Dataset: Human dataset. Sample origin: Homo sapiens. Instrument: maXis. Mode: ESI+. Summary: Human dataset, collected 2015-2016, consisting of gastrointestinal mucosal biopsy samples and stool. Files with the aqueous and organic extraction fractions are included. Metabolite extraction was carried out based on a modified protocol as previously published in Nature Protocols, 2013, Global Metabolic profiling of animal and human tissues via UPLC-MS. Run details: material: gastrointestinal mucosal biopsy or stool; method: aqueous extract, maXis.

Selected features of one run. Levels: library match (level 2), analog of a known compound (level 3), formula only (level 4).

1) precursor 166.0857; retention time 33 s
91.0541: 5% C7H7+ loss of C2H5NO2; 92.0574: 1%; 93.0691: 4%; 102.0454: 3%; 103.0544: 97% C8H7+ loss of CH5NO2;
104.0572: 10%; 105.0623: 1%; 107.0483: 2%; 118.0646: 5% C8H8N+ loss of CH4O2; 119.0717: 4%;
120.0808: 100% C8H10N+ loss of CH2O2; 121.0840: 12%
Interpretation: Ion formula C9H12NO2+; adduct and structure open. Estimated probability 1.00.

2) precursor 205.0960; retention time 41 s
91.0544: 6% C7H7+; 115.0542: 23% C9H7+ loss of C2H6N2O2; 117.0577: 17% C8H7N+•; 118.0647: 67% C8H8N+ (piece *c1c[nH]c2ccccc12); 119.0688: 6%;
127.0518: 7%; 128.0506: 4%; 130.0645: 14% C9H8N+ indolylmethyl (quinolinium); 132.0790: 14%; 137.0437: 4%;
142.0639: 22% C10H8N+ loss of CH5NO2; 143.0717: 45% C10H9N+•; 144.0797: 40% C10H10N+ loss of CH3NO2; 145.0796: 4%; 146.0587: 100% C9H8NO+ loss of C2H5NO;
147.0616: 13%; 155.0571: 6%; 159.0900: 13%; 160.0713: 3%; 170.0596: 17% C11H8NO+ loss of H2O + NH3;
171.0600: 3%; 188.0694: 16% C11H10NO2+ loss of NH3
Interpretation: C11H12N2O2, seen as [M+H]+. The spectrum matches Tryptophan, NC(Cc1c[nH]c2ccccc12)C(=O)O (MSI level 2). Belongs to Indoles and derivatives.

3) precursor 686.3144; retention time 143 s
104.0553: 3%; 129.1019: 4% C6H13N2O+; 130.0850: 3%; 146.0616: 3%; 147.1104: 3%;
155.0802: 9% C7H11N2O2+; 174.0591: 5%; 226.1549: 12% C11H20N3O2+; 227.1575: 3%; 244.1638: 42%;
245.1674: 3%; 283.1772: 4%; 301.1857: 26% C13H25N4O4+; 302.1906: 4%; 380.2212: 3%;
398.2379: 100%; 399.2390: 17%; 400.2438: 10%; 602.0182: 7%; 622.0219: 6%;
644.0180: 3%; 686.3124: 42% C29H48N7O10S+ precursor
Interpretation: C29H48N7O10S+; most likely C29H47N7O10S as [M+H]+. No structure assigned. Estimated probability 0.91.
Structure candidates for C29H47N7O10S [M+H]+, most likely first: CSCCC(NC(C)=O)C(=O)NC(CC(=O)O)C(=O)N1CCCC1C(=O)NCC(=O)N1CCCC1C(=O)NC(CCCCN)C(=O)O (in silico) (0.21) | other (0.79)

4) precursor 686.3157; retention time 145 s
129.1010: 5%; 146.0608: 5%; 147.1125: 5% C6H15N2O2+; 155.0806: 12% C7H11N2O2+; 174.0558: 5%;
226.1547: 12% C11H20N3O2+; 244.1643: 53% C11H22N3O3+; 245.1672: 8%; 270.1067: 6%; 270.1389: 4%;
283.1797: 5%; 289.0852: 5%; 301.1850: 35%; 302.1894: 6%; 380.2221: 6%;
398.2374: 100%; 399.2410: 30%; 400.2424: 4%; 457.9779: 4%; 602.0198: 6%;
622.0309: 4%; 686.3154: 51% C29H48N7O10S+ precursor
Interpretation: C29H48N7O10S+; most likely C29H47N7O10S as [M+H]+. No structure assigned. Likely class: Polypeptides. Estimated probability 0.91.
Structure candidates for C29H47N7O10S [M+H]+, most likely first: CSCCC(NC(C)=O)C(=O)NC(CC(=O)O)C(=O)N1CCCC1C(=O)NCC(=O)N1CCCC1C(=O)NC(CCCCN)C(=O)O (in silico) (0.21) | other (0.79)

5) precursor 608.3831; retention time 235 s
121.0862: 10% C5H13O3+ (piece *COCCOCCO); 127.0839: 10%; 129.1005: 13%; 130.1062: 10%; 133.0856: 100% C6H13O3+ (piece *CCOCCOCCO);
136.0728: 15%; 155.0804: 10%; 167.0846: 9% C13H11+; 168.0976: 8%; 169.1367: 8%;
177.1105: 53%; 179.0446: 11%; 213.0903: 11% C14H13O2+; 217.0833: 9%; 221.1374: 16% C10H21O5+ (piece *CCOCCOCCOCCOCCO);
231.0970: 11%; 237.1221: 8%; 238.1206: 8%; 412.2307: 8%; 591.3572: 21% C26H55O14+ loss of NH3;
592.3585: 12%; 608.3788: 12% C26H58NO14+ precursor
Interpretation: HO-PEG13-OH, OCCOCCOCCOCCOCCOCCOCCOCCOCCOCCOCCOCCOCCO; C26H54O14, [M+NH4]+. No standard was run. Likely class: Organooxygen compounds. Estimated probability 1.00.
Structure candidates for C26H54O14 [M+NH4]+, most likely first: HO-PEG13-OH, OCCOCCOCCOCCOCCOCCOCCOCCOCCOCCOCCOCCOCCO (1.00) | other (0.00)

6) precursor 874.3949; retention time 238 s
184.1056: 7%; 187.1054: 7%; 212.1012: 36%; 215.1018: 7%; 229.1246: 9%;
283.1381: 32%; 284.1427: 10%; 301.1522: 5%; 330.1277: 44%; 331.1325: 6%;
396.2215: 10%; 397.2081: 16%; 398.2079: 10%; 414.2330: 100%; 415.2352: 28%;
427.1774: 7%; 433.1759: 6%; 461.1715: 10%; 545.2758: 6%; 644.2283: 7%;
743.2980: 12% C30H47N8O12S+; 874.3956: 27% C36H60N9O14S+ precursor
Interpretation: C36H60N9O14S+; most likely C36H59N9O14S as [M+H]+. No structure assigned. Estimated probability 0.93.

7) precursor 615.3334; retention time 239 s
157.0964: 36% C7H13N2O2+; 167.0806: 44% C8H11N2O2+; 168.0854: 6%; 173.1278: 19% C8H17N2O2+; 183.1113: 7%;
185.0915: 67% C8H13N2O3+; 186.0937: 8%; 201.1224: 70% C9H17N2O3+; 203.1370: 30%; 229.1169: 17% C10H17N2O4+;
252.1688: 8%; 280.1639: 48% C14H22N3O3+; 281.1669: 7%; 290.1696: 16% C12H24N3O5+; 298.1746: 29% C14H24N3O4+;
326.1703: 7% C15H24N3O5+; 369.2107: 9%; 387.2220: 100%; 388.2253: 21%; 395.1905: 12%;
413.1990: 10% C13H29N6O9+; 508.2734: 10% C24H38N5O7+
Interpretation: C27H47N6O10+; most likely C27H46N6O10 as [M+H]+. No structure assigned. Estimated probability 0.98.

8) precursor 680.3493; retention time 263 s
110.0720: 24%; 120.0807: 10%; 128.1056: 12%; 129.1020: 23% C6H13N2O+; 136.0754: 22% C8H10NO+;
156.0758: 35% C6H10N3O2+; 173.1275: 68% C8H17N2O2+; 183.1484: 100% C10H19N2O+; 201.1216: 18%; 211.1419: 54% C9H17N5O+•;
235.1185: 26% C11H15N4O2+; 253.1287: 93% C9H15N7O2+•; 254.1317: 11%; 293.1115: 14% C20H15F2+; 350.1306: 20% C20H17FN3O2+;
374.2044: 18%; 421.1706: 11%; 437.2492: 10% C26H31F2N4+; 503.2447: 13%; 580.2902: 17% C35H36F2N5O+;
580.7955: 28%; 581.2985: 11%
Interpretation: Level 4: C39H43F2N7O2 | [M+H]+.

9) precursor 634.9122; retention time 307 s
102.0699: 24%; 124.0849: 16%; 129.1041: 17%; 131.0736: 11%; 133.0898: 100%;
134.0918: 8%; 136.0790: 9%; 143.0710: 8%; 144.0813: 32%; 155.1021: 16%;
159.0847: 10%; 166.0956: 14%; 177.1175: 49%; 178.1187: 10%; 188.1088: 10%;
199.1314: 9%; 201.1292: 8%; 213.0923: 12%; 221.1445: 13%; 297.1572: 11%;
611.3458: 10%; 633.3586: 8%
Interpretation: Unassigned.

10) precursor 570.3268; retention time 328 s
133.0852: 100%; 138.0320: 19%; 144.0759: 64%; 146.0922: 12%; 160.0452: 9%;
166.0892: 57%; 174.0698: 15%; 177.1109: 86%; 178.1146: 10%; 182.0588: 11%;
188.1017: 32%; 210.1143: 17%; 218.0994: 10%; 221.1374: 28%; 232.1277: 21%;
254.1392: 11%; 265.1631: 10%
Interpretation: Unassigned.

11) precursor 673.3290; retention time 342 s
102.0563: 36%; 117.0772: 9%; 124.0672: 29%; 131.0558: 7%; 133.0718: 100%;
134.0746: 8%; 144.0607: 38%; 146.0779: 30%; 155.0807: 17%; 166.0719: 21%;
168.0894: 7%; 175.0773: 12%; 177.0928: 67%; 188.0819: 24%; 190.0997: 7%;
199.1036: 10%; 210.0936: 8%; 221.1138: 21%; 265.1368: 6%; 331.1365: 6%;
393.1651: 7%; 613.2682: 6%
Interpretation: Unassigned.

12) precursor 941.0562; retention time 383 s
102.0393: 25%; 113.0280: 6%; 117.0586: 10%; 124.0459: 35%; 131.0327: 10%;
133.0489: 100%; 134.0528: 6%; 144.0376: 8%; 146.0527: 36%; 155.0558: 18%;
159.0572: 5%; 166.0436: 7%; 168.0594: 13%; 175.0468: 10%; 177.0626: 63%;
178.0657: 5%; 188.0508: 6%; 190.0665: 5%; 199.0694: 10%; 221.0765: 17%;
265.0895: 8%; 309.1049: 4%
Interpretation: Unassigned.

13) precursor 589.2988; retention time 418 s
102.0667: 9% C3H8N3O+; 122.0602: 8% C7H8NO+; 133.0859: 9%; 144.0766: 7% C5H10N3O2+; 159.1082: 4%;
166.0869: 10%; 175.0928: 4%; 180.1009: 100% C10H14NO2+; 181.1052: 13%; 223.1352: 4%;
285.1612: 5%; 295.1870: 4%; 301.1536: 52% C17H21N2O3+; 302.1564: 8%; 303.1676: 7%;
343.1661: 17% C19H23N2O4+; 344.1711: 10%; 345.1719: 4%; 405.2673: 4%; 466.2369: 5% C31H32NO3+;
467.2342: 4% C30H31N2O3+; 586.0528: 4%
Interpretation: C33H41N4O6+; most likely C33H40N4O6 as [M+H]+. No structure assigned. Likely class: Tetrapyrroles and derivatives. Estimated probability 0.91.
Structure candidates for C33H40N4O6 [M+H]+, most likely first: C=CC1=C(C)C(Cc2[nH]c(Cc3[nH]c(CC4NC(=O)C(C)=C4C=C)c(C)c3CCC(=O)O)c(CCC(=O)O)c2C)NC1=O (0.23) | CCC1=C(C)C(=O)NC1=Cc1[nH]c(Cc2[nH]c(C=C3NC(=O)C(C)=C3CC)c(C)c2CCC(=O)O)c(CCC(=O)O)c1C (0.03) | C=CC1=C(C)C(Cc2[nH]c(Cc3[nH]c(CC4NC(=O)C(C=C)=C4C)c(C)c3CCC(=O)O)c(CCC(=O)O)c2C)NC1=O (in silico) (0.03) | other (0.71)

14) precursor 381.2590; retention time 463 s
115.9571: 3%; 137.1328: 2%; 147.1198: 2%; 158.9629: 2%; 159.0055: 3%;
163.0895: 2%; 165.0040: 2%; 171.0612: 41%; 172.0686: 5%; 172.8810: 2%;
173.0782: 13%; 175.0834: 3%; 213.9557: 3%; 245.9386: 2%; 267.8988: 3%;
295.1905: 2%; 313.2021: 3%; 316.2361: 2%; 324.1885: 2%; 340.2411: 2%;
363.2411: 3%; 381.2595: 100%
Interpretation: No annotation.

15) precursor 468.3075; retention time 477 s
69.0594: 2%; 104.1065: 30% C5H14NO+; 105.1110: 1%; 113.1369: 1%; 124.9710: 2%;
124.9987: 9% C2H6O4P+; 157.9346: 2%; 163.0144: 5% C5H8O4P+; 166.0611: 2%; 184.0727: 100% C5H15NO4P+;
185.0761: 9%; 186.0752: 2%; 251.0745: 2%; 258.1111: 6%; 285.2419: 8% C17H33O3+;
285.3124: 1%; 286.2485: 2%; 287.2520: 3%; 308.1016: 2%; 391.2243: 2%;
450.2986: 6% C22H45NO6P+ loss of H2O; 468.3045: 14% C22H47NO7P+ precursor
Interpretation: [M+H]+ of LPC 14:0, C22H46NO7P (rule-based lipid annotation).

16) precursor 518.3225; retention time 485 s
102.0679: 2%; 104.1067: 21% C5H14NO+; 124.9989: 8% C2H6O4P+; 133.0936: 1%; 135.1231: 2%;
166.0617: 2%; 181.0218: 2%; 184.0728: 100% C5H15NO4P+; 185.0734: 11%; 186.0741: 1%;
218.0984: 1%; 258.1073: 3%; 264.2729: 3%; 311.2596: 2%; 335.2587: 4% C21H35O3+;
336.2560: 1%; 341.2310: 2%; 359.2464: 1%; 441.2412: 2%; 500.3091: 7%;
501.3077: 3%; 518.3217: 21% C26H49NO7P+ precursor
Interpretation: LPC 18:3, C26H48NO7P, [M+H]+; lysophosphatidylcholine by its class-specific fragments. The chain is known only by its carbons and double bonds.

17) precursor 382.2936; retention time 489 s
95.0845: 19% C7H11+; 107.0847: 27% C8H11+; 117.0670: 14%; 121.1008: 43% C9H13+; 131.0841: 32%;
133.1006: 28% C10H13+; 135.1154: 30%; 137.0988: 25%; 145.0997: 30%; 147.1169: 17% C11H15+;
157.0973: 15%; 159.1122: 18%; 161.1330: 15% C12H17+; 163.1116: 14% C11H15O+; 163.1475: 23% C12H19+;
217.1581: 15%; 301.2522: 34% C21H33O+ loss of CH7NO3; 311.2378: 22% C22H31O+ loss of H9NO3; 319.2611: 36% C21H35O2+ loss of CH5NO2; 329.2453: 45% C22H33O2+ loss of 2 H2O + NH3;
330.2432: 19% C21H32NO2+ loss of CH8O2; 347.2560: 100% C22H35O3+ loss of H2O + NH3
Interpretation: Ion formula C22H40NO4+; adduct and structure open. Estimated probability 0.96.

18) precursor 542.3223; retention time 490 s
104.1066: 22% C5H14NO+; 105.0699: 1%; 105.1106: 1%; 121.1011: 1%; 124.9994: 7% C2H6O4P+;
131.0849: 2%; 166.0611: 2%; 184.0727: 100% C5H15NO4P+; 185.0744: 6%; 186.0778: 2%;
188.0995: 2%; 258.1105: 4%; 360.2663: 2%; 393.2081: 1%; 481.2302: 2%;
524.3153: 4%; 525.3210: 2%; 542.3229: 11% C28H49NO7P+ precursor
Interpretation: lysophosphatidylcholine; LPC 20:5; C28H48NO7P; [M+H]+.

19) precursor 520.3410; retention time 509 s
104.1073: 19% C5H14NO+; 124.9996: 6% C2H6O4P+; 166.0620: 2%; 184.0738: 100% C5H15NO4P+; 185.0763: 5%;
258.1090: 3%; 337.2729: 2%; 502.3277: 4%; 503.3317: 1%; 520.3391: 13% C26H51NO7P+ precursor
Interpretation: Lipid: LPC 18:2 (C26H50NO7P, [M+H]+).

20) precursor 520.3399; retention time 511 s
104.1071: 17% C5H14NO+; 124.9997: 7% C2H6O4P+; 166.0623: 2%; 184.0733: 100% C5H15NO4P+; 185.0758: 5%;
186.0770: 1%; 258.1093: 2%; 337.2729: 3%; 502.3284: 3%; 503.3310: 1%;
520.3384: 13% C26H51NO7P+ precursor
Interpretation: Fragments are those of a lysophosphatidylcholine. Mass fits LPC 18:2, C26H50NO7P, as [M+H]+.
